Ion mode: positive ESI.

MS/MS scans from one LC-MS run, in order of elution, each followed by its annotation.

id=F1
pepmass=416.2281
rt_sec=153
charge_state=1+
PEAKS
381.1909 (100) C20H29O7+ (loss of H2O + NH3)
317.1748 (82) C19H25O4+ (loss of CH9NO4)
345.1697 (64) C20H25O5+ (loss of H9NO3)
363.1804 (54) C20H27O6+ (loss of 2 H2O + NH3)
271.1691 (42) C18H23O2+
86.0965 (35)
289.1798 (35) C18H25O3+
99.0441 (27) C5H7O2+
382.1944 (27)
119.0858 (23) C9H11+
318.1783 (21)
299.1640 (17) C19H23O3+
346.1732 (16)
109.1014 (15) C8H13+
ID: Composition C20H34NO8+; not identified further. (p = 0.99)

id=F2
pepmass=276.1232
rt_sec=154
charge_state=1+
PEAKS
258.1125 (100) C15H16NO3+ (loss of H2O)
120.0810 (86) C8H10N+
166.0864 (47) C9H12NO2+
276.1227 (46) C15H18NO4+ (precursor)
84.0445 (31) C4H6NO+
231.1127 (29)
187.0756 (21) C12H11O2+ (loss of C3H7NO2)
259.1168 (18)
241.1433 (13)
223.1329 (13)
215.0705 (10) C13H11O3+ (loss of C2H7NO)
99.0441 (8) C5H7O2+
213.0913 (7) C14H13O2+ (loss of CH5NO2)
97.0648 (6) C6H9O+
ID: Ion C15H18NO4+, likely [M+H]+ of C15H17NO4; structure open. (p = 0.84)

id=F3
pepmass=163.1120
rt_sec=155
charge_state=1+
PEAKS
163.1118 (100) C11H15O+ (precursor)
119.0858 (52) C9H11+ (loss of C2H4O)
135.1171 (49) C10H15+ (loss of CO)
139.9826 (44)
93.0700 (31) C7H9+ (loss of C4H6O)
107.0857 (28) C8H11+ (loss of C3H4O)
121.1014 (23) C9H13+ (loss of C2H2O)
79.0544 (22) C6H7+ (loss of C5H8O)
145.1014 (22) C11H13+ (loss of H2O)
136.0761 (22)
107.0492 (17) C7H7O+ (loss of C4H8)
116.9664 (15)
81.0700 (12) C6H9+ (loss of C5H6O)
91.0542 (11) C7H7+ (loss of C4H8O)
ID: Composition C11H15O+; not identified further. (p = 1.00)

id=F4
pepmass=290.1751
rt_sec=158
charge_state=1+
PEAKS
290.1750 (100) C17H24NO3+ (precursor)
272.1645 (15) C17H22NO2+ (loss of H2O)
82.0653 (13) C5H8N+
273.1485 (12) C17H21O3+ (loss of NH3)
189.0913 (11) C12H13O2+
261.1485 (8) C16H21O3+ (loss of CH3N)
205.0862 (6) C12H13O3+ (loss of C5H11N)
96.0808 (5) C6H10N+
151.0755 (4) C9H11O2+
255.1378 (4) C17H19O2+ (loss of H2O + NH3)
237.1121 (4)
273.1676 (3)
81.0700 (3)
274.1521 (2)
ID: C17H23NO3, [M+H]+: C1c2cc(OC)c(OC)cc2C(=O)C1CC1CCNCC1 or an isomer (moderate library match). (Indanes)

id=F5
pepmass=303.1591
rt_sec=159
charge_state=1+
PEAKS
243.1380 (100) C16H19O2+ (loss of C2H4O2)
225.1275 (71) C16H17O+ (loss of C2H6O3)
215.1431 (53) C15H19O+ (loss of C3H4O3)
199.1122 (50) C14H15O+
159.0805 (44) C11H11O+
160.0758 (39)
155.0857 (34) C12H11+
157.1013 (33) C12H13+
145.0651 (32) C10H9O+
285.1484 (28) C18H21O3+ (loss of H2O)
201.1278 (26) C14H17O+
207.1171 (25) C16H15+ (loss of C2H8O4)
143.1181 (22)
181.1013 (22) C14H13+
ID: Formula only (level 4): ion C18H23O4+; adduct uncertain.

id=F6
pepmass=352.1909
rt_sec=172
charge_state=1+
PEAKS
352.1906 (100) C22H26NO3+ (precursor)
91.0542 (48) C7H7+
260.1280 (6) C15H18NO3+ (loss of C7H8)
215.1066 (5) C14H15O2+
164.0705 (4) C9H10NO2+
92.0575 (4)
334.1802 (3) C22H24NO2+ (loss of H2O)
192.0657 (2) C10H10NO3+
245.1171 (1)
120.0809 (1)
123.0442 (1)
139.0505 (1)
182.0813 (1)
126.0917 (1)
ID: Composition C22H26NO3+; not identified further. (p = 1.00)

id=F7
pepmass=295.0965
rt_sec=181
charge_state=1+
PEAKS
295.0965 (100) C18H15O4+ (precursor)
277.0858 (92) C18H13O3+ (loss of H2O)
253.0859 (41) C16H13O3+ (loss of C2H2O)
278.0895 (22)
211.0755 (21) C14H11O2+ (loss of C4H4O2)
121.0285 (20) C7H5O2+
267.1017 (16) C17H15O3+ (loss of CO)
249.0909 (15) C17H13O2+ (loss of CH2O2)
109.0649 (9) C7H9O+
139.0505 (9)
93.0699 (8) C7H9+
254.0896 (8)
95.0856 (8)
136.0760 (7)
ID: Composition C18H15O4+; not identified further. (p = 1.00)

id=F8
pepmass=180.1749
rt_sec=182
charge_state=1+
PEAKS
163.1481 (100) C12H19+ (loss of NH3)
180.1748 (27) C12H22N+ (precursor)
164.1515 (14)
107.0856 (6) C8H11+ (loss of C4H11N)
123.0442 (4)
99.0441 (3)
121.1013 (1)
ID: Composition C12H22N+; not identified further. Likely class: Organonitrogen compounds. (p = 1.00)

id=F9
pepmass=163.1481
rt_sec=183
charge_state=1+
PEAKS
163.1481 (100) C12H19+ (precursor)
107.0856 (89) C8H11+ (loss of C4H8)
136.0760 (19)
121.1013 (14) C9H13+ (loss of C3H6)
93.0699 (14) C7H9+ (loss of C5H10)
139.9825 (11)
108.0890 (9)
81.0700 (8) C6H9+ (loss of C6H10)
135.1171 (8) C10H15+ (loss of C2H4)
95.0856 (8) C7H11+ (loss of C5H8)
69.0701 (5) C5H9+ (loss of C7H10)
123.0805 (5)
57.0703 (4) C4H9+
55.0547 (4) C4H7+
ID: Composition C12H19+; not identified further. (p = 1.00)

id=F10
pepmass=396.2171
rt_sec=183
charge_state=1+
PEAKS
107.0492 (100) C7H7O+
290.1750 (91) C17H24NO3+
272.1281 (50) C16H18NO3+
291.1784 (18)
396.2171 (17) C24H30NO4+ (precursor)
272.1643 (11) C17H22NO2+
82.0653 (9) C5H8N+
126.0916 (9) C7H12NO+
273.1487 (8) C17H21O3+
108.0526 (7)
189.0913 (6) C12H13O2+
273.1316 (5)
261.1484 (5) C16H21O3+
83.0856 (4) C6H11+
ID: Ion C24H30NO4+, likely [M+H]+ of C24H29NO4; structure open. (p = 0.96)

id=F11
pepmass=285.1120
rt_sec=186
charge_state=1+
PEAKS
225.0910 (100) C15H13O2+ (loss of C2H4O2)
226.0944 (20)
207.0807 (14) C15H11O+ (loss of C2H6O3)
125.0599 (13) C7H9O2+
251.1279 (12)
131.0494 (12) C9H7O+
269.1384 (10)
267.1014 (10) C17H15O3+ (loss of H2O)
107.0492 (8) C7H7O+
184.1700 (8)
209.1176 (7)
127.0755 (7) C7H11O2+
225.1274 (7)
181.1225 (5)
ID: Composition C17H17O4+; not identified further. (p = 0.98)

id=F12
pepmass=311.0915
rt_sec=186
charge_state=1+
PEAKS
107.0492 (100) C7H7O+
251.0703 (86) C16H11O3+ (loss of C2H4O2)
223.0754 (48) C15H11O2+ (loss of C3H4O3)
247.1442 (32)
147.0443 (31) C9H7O2+
237.0910 (19) C16H13O2+ (loss of C2H2O3)
209.1175 (17)
252.0737 (15)
265.0862 (13) C17H13O3+ (loss of CH2O2)
59.0496 (13) C3H7O+
125.0601 (12) C7H9O2+
121.0286 (11) C7H5O2+
224.0788 (10)
125.0964 (9)
ID: Ion C18H15O5+, likely [M+H]+ of C18H14O5; structure open. (p = 0.88)

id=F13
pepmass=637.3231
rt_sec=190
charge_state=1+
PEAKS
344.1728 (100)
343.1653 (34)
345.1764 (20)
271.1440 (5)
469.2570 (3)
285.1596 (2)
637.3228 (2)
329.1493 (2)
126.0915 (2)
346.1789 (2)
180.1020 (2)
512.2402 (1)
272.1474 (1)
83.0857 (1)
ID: Unassigned.

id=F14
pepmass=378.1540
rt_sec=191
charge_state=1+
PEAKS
325.1071 (100) C19H17O5+ (loss of 2 H2O + NH3)
283.0965 (33) C17H15O4+ (loss of C2H9NO3)
307.0965 (22) C19H15O4+ (loss of H9NO3)
343.1176 (21) C19H19O6+ (loss of H2O + NH3)
231.0653 (21) C13H11O4+
326.1105 (21)
147.0443 (20) C9H7O2+
254.1023 (16) C12H16NO5+
315.1227 (15) C18H19O5+ (loss of CH5NO2)
179.0705 (14) C10H11O3+
123.0442 (13) C7H7O2+
255.1015 (9) C16H15O3+
297.1121 (9) C18H17O4+ (loss of CH7NO3)
121.0286 (9) C7H5O2+
ID: Ion C19H24NO7+, likely [M+NH4]+ of C19H20O7; structure open. (p = 0.94)

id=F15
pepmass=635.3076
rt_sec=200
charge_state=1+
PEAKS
343.1290 (100) C18H19N2O5+
180.1022 (51) C10H14NO2+
510.2248 (41) C27H32N3O7+
344.1734 (22) C19H24N2O4+•
344.1325 (20)
126.0917 (17) C7H12NO+
83.0856 (17) C6H11+
511.2282 (15)
283.1081 (15) C16H15N2O3+
55.0548 (15) C4H7+
343.1651 (13) C19H23N2O4+
168.1019 (11) C9H14NO2+
108.0808 (10) C7H10N+
89.0597 (9)
ID: Ion C34H43N4O8+, likely [M+H]+ of C34H42N4O8; structure open. Likely class: Tetrapyrroles and derivatives. (p = 0.93)

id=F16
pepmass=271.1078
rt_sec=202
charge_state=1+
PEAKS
149.0599 (100) C9H9O2+
225.1023 (80) C14H13N2O+ (loss of CH2O2)
237.1486 (29)
226.1058 (13)
127.0756 (11) C7H11O2+
99.0441 (10) C5H7O2+
105.0336 (7) C7H5O+
139.0757 (7) C8H11O2+
219.1379 (6)
123.0807 (6) C8H11O+
255.1229 (6)
169.0862 (6)
150.0631 (5)
109.0650 (4)
ID: Ion C15H15N2O3+, likely [M+H]+ of C15H14N2O3; structure open. (p = 0.93)

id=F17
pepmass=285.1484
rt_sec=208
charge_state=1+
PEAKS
225.1275 (100) C16H17O+ (loss of C2H4O2)
249.1275 (74) C18H17O+ (loss of 2 H2O)
267.1378 (44) C18H19O2+ (loss of H2O)
285.1484 (27) C18H21O3+ (precursor)
228.1595 (22)
226.1309 (22)
171.0805 (22) C12H11O+
199.1120 (17) C14H15O+ (loss of C4H6O2)
197.0967 (15) C14H13O+ (loss of C4H8O2)
250.1307 (15)
81.0700 (13) C6H9+
99.0441 (12) C5H7O2+
223.1117 (11) C16H15O+ (loss of C2H6O2)
172.1333 (10)
ID: Composition C18H21O3+; not identified further. (p = 1.00)

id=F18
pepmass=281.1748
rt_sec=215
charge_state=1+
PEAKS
127.1121 (100) C8H15O+
155.1068 (46) C9H15O2+
245.1537 (41) C16H21O2+ (loss of 2 H2O)
71.0495 (37) C4H7O+
177.0912 (36) C11H13O2+
99.0441 (35) C5H7O2+
93.0699 (31) C7H9+
95.0855 (29) C7H11+
137.0965 (28) C9H13O+
281.1719 (27) C16H25O4+ (precursor)
107.0857 (26) C8H11+
123.0806 (25) C8H11O+
109.0649 (23) C7H9O+
119.0858 (23) C9H11+
ID: Composition C16H25O4+; not identified further. (p = 0.99)

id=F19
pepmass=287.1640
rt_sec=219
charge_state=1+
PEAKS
209.1326 (100) C16H17+ (loss of C2H6O3)
183.1171 (56) C14H15+
199.1485 (44) C15H19+ (loss of C3H4O3)
233.1324 (37) C18H17+ (loss of 3 H2O)
251.1430 (32) C18H19O+ (loss of 2 H2O)
227.1430 (22) C16H19O+ (loss of C2H4O2)
185.1327 (22) C14H17+
210.1360 (19)
269.1535 (19) C18H21O2+ (loss of H2O)
155.0856 (19) C12H11+
143.0858 (19) C11H11+
181.1014 (14) C14H13+
157.1012 (13) C12H13+
141.0701 (11) C11H9+
ID: Composition C18H23O3+; not identified further. (p = 1.00)

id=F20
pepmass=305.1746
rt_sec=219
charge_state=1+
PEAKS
209.1326 (100) C16H17+ (loss of C2H8O4)
182.1178 (79)
199.1485 (70) C15H19+
201.1277 (58) C14H17O+
183.1171 (53) C14H15+
157.1011 (50) C12H13+
122.0965 (33)
143.0857 (29) C11H11+
251.1429 (25) C18H19O+ (loss of 3 H2O)
141.0701 (23) C11H9+
210.1359 (21)
233.1323 (20) C18H17+ (loss of H8O4)
185.1327 (18) C14H17+
269.1534 (17) C18H21O2+ (loss of 2 H2O)
ID: Composition C18H25O4+; not identified further. (p = 0.99)

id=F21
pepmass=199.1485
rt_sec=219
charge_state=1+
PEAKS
199.1485 (100) C15H19+ (precursor)
143.0858 (43) C11H11+ (loss of C4H8)
157.1012 (34) C12H13+ (loss of C3H6)
129.0701 (10) C10H9+ (loss of C5H10)
144.0890 (5)
158.1045 (4)
117.0700 (3) C9H9+ (loss of C6H10)
69.0702 (3) C5H9+
131.0858 (3) C10H11+ (loss of C5H8)
183.1171 (2)
83.0857 (1)
128.0623 (1)
55.0547 (1)
171.1172 (1)
ID: Composition C15H19+; not identified further. (p = 1.00)

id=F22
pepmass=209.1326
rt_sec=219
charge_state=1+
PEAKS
181.1014 (100) C14H13+ (loss of C2H4)
209.1327 (74) C16H17+ (precursor)
182.1048 (16)
149.0599 (9)
167.0857 (8) C13H11+ (loss of C3H6)
105.0336 (4)
194.1095 (4)
166.0780 (3)
155.0857 (2)
135.1171 (2)
179.0857 (2)
165.0698 (2)
99.0441 (2)
180.0941 (1)
ID: Composition C16H17+; not identified further. (p = 0.99)

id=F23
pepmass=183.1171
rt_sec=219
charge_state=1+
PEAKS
183.1171 (100) C14H15+ (precursor)
155.0856 (96) C12H11+ (loss of C2H4)
141.0701 (14) C11H9+ (loss of C3H6)
156.0889 (13)
113.9638 (11)
168.0935 (9)
142.0779 (3)
143.0858 (3)
141.9588 (3)
131.9745 (2)
169.0967 (2)
129.0701 (2)
159.9692 (1)
154.0779 (1)
ID: Composition C14H15+; not identified further. (p = 0.99)

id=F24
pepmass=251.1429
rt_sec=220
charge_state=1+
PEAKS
233.1325 (100) C18H17+ (loss of H2O)
251.1430 (99) C18H19O+ (precursor)
209.0964 (54) C15H13O+ (loss of C3H6)
209.1327 (40) C16H17+ (loss of C2H2O)
181.1014 (40) C14H13+ (loss of C4H6O)
207.1171 (32) C16H15+ (loss of C2H4O)
234.1359 (21)
191.0858 (20) C15H11+ (loss of C3H8O)
218.1091 (15) C17H14+•
167.0858 (12) C13H11+ (loss of C5H8O)
210.0997 (10)
223.1481 (10) C17H19+ (loss of CO)
195.1173 (9) C15H15+ (loss of C3H4O)
210.1360 (7)
ID: Composition C18H19O+; not identified further. (p = 0.99) Co-elutes with F19, which gives this ion as a fragment: possibly formed in the source.

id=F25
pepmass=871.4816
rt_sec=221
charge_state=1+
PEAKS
447.2354 (100) C23H36NaO7+
327.1567 (34) C18H24NaO4+
448.2388 (25)
328.1600 (6)
449.2418 (2)
143.0856 (2)
180.1020 (1)
111.0055 (1)
ID: Composition C46H72NaO14+; not identified further. (p = 0.95)

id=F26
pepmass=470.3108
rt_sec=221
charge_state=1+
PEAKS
209.1328 (100) C16H17+
183.1172 (64) C14H15+
233.1326 (51) C18H17+
251.1431 (37) C18H19O+
199.1486 (35) C15H19+
143.0859 (27) C11H11+
269.1537 (25)
227.1430 (24) C16H19O+
210.1362 (18)
155.0858 (15) C12H11+
234.1359 (12)
185.1330 (11) C14H17+
181.1014 (11) C14H13+
184.1206 (10)
ID: Ion C25H44NO7+, likely [M+NH4]+ of C25H40O7; structure open. (p = 0.96).
Possible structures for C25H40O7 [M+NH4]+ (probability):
CCCC(C)(C)C(=O)OC1CC(O)C=C2C=CC(C)C(CCC(O)CC(O)CC(=O)O)C21, p=0.04
CCC(C)C(=O)OC1CC(O)C=C2C=CC(C)C(CCC(CC(O)CC(=O)OC)OC)C21, p=0.04
CCOC(=O)CC(O)CC(O)CCC1C(C)C=CC2=CC(O)CC(OC(=O)C(C)CC)C21 (in silico), p=0.03
other, p=0.89

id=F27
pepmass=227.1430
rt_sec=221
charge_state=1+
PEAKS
183.1172 (100) C14H15+ (loss of C2H4O)
143.0858 (91) C11H11+ (loss of C5H8O)
209.1328 (67) C16H17+ (loss of H2O)
141.0702 (47) C11H9+ (loss of C5H10O)
227.1431 (47) C16H19O+ (precursor)
129.0701 (45) C10H9+ (loss of C6H10O)
181.1014 (40) C14H13+ (loss of C2H6O)
167.0856 (39) C13H11+ (loss of C3H8O)
149.0599 (35)
147.1171 (32) C11H15+ (loss of C5H4O)
81.0701 (30) C6H9+
185.1326 (19) C14H17+ (loss of C2H2O)
117.0701 (19) C9H9+
123.0805 (18) C8H11O+
ID: Composition C16H19O+; not identified further. (p = 1.00)

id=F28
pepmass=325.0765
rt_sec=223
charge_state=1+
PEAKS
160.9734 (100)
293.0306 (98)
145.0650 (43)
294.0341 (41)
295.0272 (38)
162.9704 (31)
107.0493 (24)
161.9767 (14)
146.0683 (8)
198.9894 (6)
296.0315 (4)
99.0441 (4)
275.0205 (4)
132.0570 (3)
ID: Unassigned.

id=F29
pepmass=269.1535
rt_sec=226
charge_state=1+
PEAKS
209.1326 (100) C16H17+ (loss of C2H4O2)
233.1324 (58) C18H17+ (loss of 2 H2O)
251.1429 (38) C18H19O+ (loss of H2O)
269.1534 (37) C18H21O2+ (precursor)
210.1360 (21)
155.0856 (17) C12H11+
209.0963 (14) C15H13O+ (loss of C3H8O)
181.1013 (14) C14H13+ (loss of C4H8O2)
234.1357 (12)
223.1481 (11) C17H19+ (loss of CH2O2)
167.0856 (10) C13H11+
252.1463 (9)
207.1170 (9) C16H15+ (loss of C2H6O2)
183.1170 (8) C14H15+ (loss of C4H6O2)
ID: Composition C18H21O2+; not identified further. (p = 0.98)

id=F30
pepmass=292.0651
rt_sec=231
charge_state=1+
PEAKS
158.9763 (100) C7H5Cl2+
275.0388 (46) C16H13Cl2+ (loss of NH3)
160.9733 (37)
129.0701 (30) C10H9+
277.0358 (20)
91.0542 (13) C7H7+
168.1020 (12)
276.0422 (9)
159.9796 (8)
150.1278 (4)
108.0808 (3)
130.0736 (2)
166.0864 (2)
196.9922 (2)
ID: Composition C16H16Cl2N+; not identified further. Likely class: Tetralins. (p = 0.99)

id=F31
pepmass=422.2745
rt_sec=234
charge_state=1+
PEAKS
387.2375 (100) C20H35O7+ (loss of H2O + NH3)
125.0963 (94) C8H13O+
97.1012 (58) C7H13+
189.1125 (56) C9H17O4+
245.1384 (53) C12H21O5+
217.1435 (49) C11H21O4+
118.0863 (38)
227.1277 (35) C12H19O4+
369.2265 (26) C20H33O6+ (loss of 2 H2O + NH3)
107.0856 (25) C8H11+
171.1015 (22) C9H15O3+
55.0547 (19) C4H7+
83.0856 (19) C6H11+
388.2405 (18)
ID: Composition C20H40NO8+; not identified further. Likely class: Fatty Acyls. (p = 1.00)

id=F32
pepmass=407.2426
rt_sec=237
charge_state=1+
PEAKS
183.1172 (100) C14H15+
209.1327 (57) C16H17+
353.2475 (46)
157.1012 (46) C12H13+
233.1325 (35)
371.2581 (29)
155.0856 (26) C12H11+
325.2526 (23)
159.1169 (20) C12H15+
251.1430 (19)
145.1014 (18) C11H13+
143.0858 (18) C11H11+
354.2512 (17)
227.1430 (16) C16H19O+
ID: Ion C23H35O6+, likely [M+H]+ of C23H34O6; structure open. (p = 0.94)

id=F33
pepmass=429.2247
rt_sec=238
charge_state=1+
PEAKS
429.2248 (100) C23H34NaO6+ (precursor)
149.0599 (50) C9H9O2+
309.1461 (27) C18H22NaO3+
89.0597 (13)
327.1567 (11) C18H24NaO4+
115.0391 (9) C5H7O3+
310.1493 (7)
193.0864 (7) C11H13O3+
136.1124 (5)
105.0335 (4) C7H5O+
203.0914 (4) C9H15O5+
328.1596 (3)
113.0597 (3) C6H9O2+
180.1020 (3)
ID: Ion C23H34NaO6+, likely [M+Na]+ of C23H34O6; structure open. This ion alone may not settle the call. (p = 0.92)
